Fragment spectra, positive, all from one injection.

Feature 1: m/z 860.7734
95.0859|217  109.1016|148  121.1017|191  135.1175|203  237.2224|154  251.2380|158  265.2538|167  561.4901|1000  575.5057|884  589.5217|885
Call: Lipid: TG 51:3 (C54H98O6, [M+NH4]+). RT = 1654 s.
Peaks: m/z 589.5217 C38H69O4+; m/z 575.5057 C37H67O4+; m/z 561.4901 C36H65O4+; m/z 265.2538 C18H33O+; m/z 251.2380 C17H31O+; m/z 237.2224 C16H29O+; m/z 135.1175 C10H15+; m/z 121.1017 C9H13+; m/z 109.1016 C8H13+; m/z 95.0859 C7H11+

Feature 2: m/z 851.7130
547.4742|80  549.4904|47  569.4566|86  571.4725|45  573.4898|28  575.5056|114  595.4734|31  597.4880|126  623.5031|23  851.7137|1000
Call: C53H96NaO6+; most likely C53H96O6 as [M+Na]+. No structure assigned. Estimated probability 0.97. RT = 1642 s.
Peaks: m/z 851.7137 C53H96NaO6+ precursor; m/z 623.5031 C39H68NaO4+; m/z 597.4880 C37H66NaO4+; m/z 595.4734 C37H64NaO4+; m/z 571.4725 C35H64NaO4+; m/z 569.4566 C35H62NaO4+; m/z 549.4904 C35H65O4+

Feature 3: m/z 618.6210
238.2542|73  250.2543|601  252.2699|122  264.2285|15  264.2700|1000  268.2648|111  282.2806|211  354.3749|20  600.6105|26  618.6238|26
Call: Cer 41:1;O2, C41H81NO3, [M+H-H2O]+; ceramide by its class-specific fragments. RT = 1506 s.
Peaks: m/z 618.6238 C41H80NO2+ precursor; m/z 282.2806 C18H36NO+; m/z 268.2648 C17H34NO+; m/z 264.2700 C18H34N+; m/z 252.2699 C17H34N+; m/z 250.2543 C17H32N+; m/z 238.2542 C16H32N+

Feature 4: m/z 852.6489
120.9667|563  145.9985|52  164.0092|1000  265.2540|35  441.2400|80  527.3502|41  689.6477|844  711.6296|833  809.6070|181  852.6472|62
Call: C47H92NNaO8P+; most likely C47H92NO8P as [M+Na]+. No structure assigned. Estimated probability 0.93. RT = 1519 s.
Peaks: m/z 852.6472 C47H92NNaO8P+ precursor; m/z 809.6070 C45H87NaO8P+ loss of C2H5N; m/z 711.6296 C45H84NaO4+; m/z 689.6477 C45H85O4+; m/z 441.2400 C21H39NaO6P+; m/z 164.0092 C2H8NNaO4P+; m/z 145.9985 C2H6NNaO3P+

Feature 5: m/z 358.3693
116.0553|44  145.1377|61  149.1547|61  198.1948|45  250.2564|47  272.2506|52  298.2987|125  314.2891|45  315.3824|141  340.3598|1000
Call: Composition C22H48NO2+; not identified further. Estimated probability 0.98. RT = 1612 s.
Peaks: m/z 340.3598 C22H46NO+ loss of H2O

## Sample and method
Organism or sample type: Homo sapiens
Mass spectrometer: LTQ Orbitrap Velos
Strain: HEK293T
Treatment: viral protein M plasmid
Material: cells
Time: 48 h
Study: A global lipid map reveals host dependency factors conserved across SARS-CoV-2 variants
